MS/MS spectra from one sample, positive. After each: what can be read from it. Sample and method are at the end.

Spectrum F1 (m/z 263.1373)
>50%: [132.067 171.092 [C11H11N2+ (loss of C3H8O3)] 227.119 [C14H15N2O+ (loss of 2 H2O)] 245.131 [C14H17N2O2+ (loss of H2O)]]
10-50%: [98.974 113.087 131.062 [C8H7N2+] 145.079 146.090 163.023 169.073 171.111 [C8H15N2O2+ (loss of C6H4O)] 172.104 172.861 181.085 [C10H13O3+ (loss of C4H6N2)] 183.098 185.103 199.090 199.122 [C13H15N2+ (loss of CH2O2 + H2O)] 209.108 [C14H13N2+ (loss of 3 H2O)] 212.095 225.094 228.125 244.117 246.135 260.159 263.136]
<10%: [201.134]
Annotation: Ion formula probably C14H19N2O3+. (p = 0.57). tR 2.2 min.

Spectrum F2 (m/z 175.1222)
>50%: [145.077 [C9H9N2+ (loss of C2H6)] 146.082]
10-50%: [119.059 [C7H7N2+ (loss of C4H8)] 175.124 [C11H15N2+ (precursor)]]
<10%: [45.048 90.890 98.975 99.012 100.115 105.053 111.120 121.831 131.058 132.068 137.904 140.002 144.081 145.037 146.952 147.087 147.814 156.994 159.081 159.892 160.100 171.124 172.960 173.109]
Annotation: Likely formula C11H14N2 ([M+H]+, ion C11H15N2+). (p = 0.98). tR 2.3 min.

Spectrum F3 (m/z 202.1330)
>50%: [147.080 202.135 [C12H16N3+ (precursor)]]
10-50%: [146.072 [C8H8N3+ (loss of C4H8)] 160.088 [C9H10N3+ (loss of C3H6)]]
<10%: [98.975 119.060 [C7H7N2+ (loss of C5H9N)] 130.063 131.061 [C8H7N2+ (loss of C4H9N)] 133.064 134.071 [C7H8N3+ (loss of C5H8)] 144.072 145.077 148.084 149.091 159.078 161.095 172.087 173.095 174.105 185.107 [C12H13N2+ (loss of NH3)] 186.106 187.111]
Annotation: Likely formula C12H15N3 ([M+H]+, ion C12H16N3+). (p = 0.94). tR 2.6 min.
Candidates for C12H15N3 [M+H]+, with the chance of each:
- 7,8,9,10-tetrahydro-6H-azepino[1,2-a]benzimidazol-4-amine, Nc1cccc2c1nc1n2CCCCC1: 24%
- 7,8,9,10-tetrahydro-6H-azepino[1,2-a]benzimidazol-3-amine, Nc1ccc2c(c1)nc1n2CCCCC1: 22%
- Nc1ccc2nc3n(c2c1)CCCCC3 (in silico): 3%
- none of these: 51%

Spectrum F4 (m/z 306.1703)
>50%: [289.145 [C18H17N4+ (loss of NH3)]]
10-50%: [211.100 [C12H11N4+ (loss of C6H9N)] 235.100 [C14H11N4+ (loss of C4H9N)] 251.130 [C15H15N4+ (loss of C3H5N)] 261.113 [C16H13N4+ (loss of C2H7N)] 263.133 290.147]
<10%: [97.088 132.067 145.077 [C9H9N2+] 173.110 174.110 175.111 212.107 227.116 234.090 236.109 237.110 247.100 248.105 260.109 262.123 264.134 264.167 273.120 274.122 277.141 288.142]
Annotation: Likely formula C18H19N5 ([M+H]+, ion C18H20N5+). (p = 0.92). tR 2.7 min.

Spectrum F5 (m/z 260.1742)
>50%: [132.068 243.150 [C15H19N2O+ (loss of NH3)]]
10-50%: [98.977 131.059 [C8H7N2+] 133.076 [C8H9N2+] 145.077 [C9H9N2+] 215.157 [C14H19N2+ (loss of CH3NO)] 244.159 245.164 260.170]
<10%: [51.932 114.990 115.953 119.058 128.018 160.998 172.096 173.112 182.971 185.105 197.820 201.140 [C13H17N2+ (loss of C2H5NO)] 217.167 232.087 241.128 241.258 242.170 243.205]
Annotation: Likely formula C15H21N3O ([M+H]+, ion C15H22N3O+). (p = 0.92). tR 3.0 min.
Candidates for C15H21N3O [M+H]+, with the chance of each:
- NC(=O)CCCCCCCc1nc2ccccc2[nH]1 (in silico): 18%
- none of these: 82%

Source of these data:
Acquired on: impact
Material: sea surface water
Method: injection 20 uL
Extract: carbon solid-phase filter
Title: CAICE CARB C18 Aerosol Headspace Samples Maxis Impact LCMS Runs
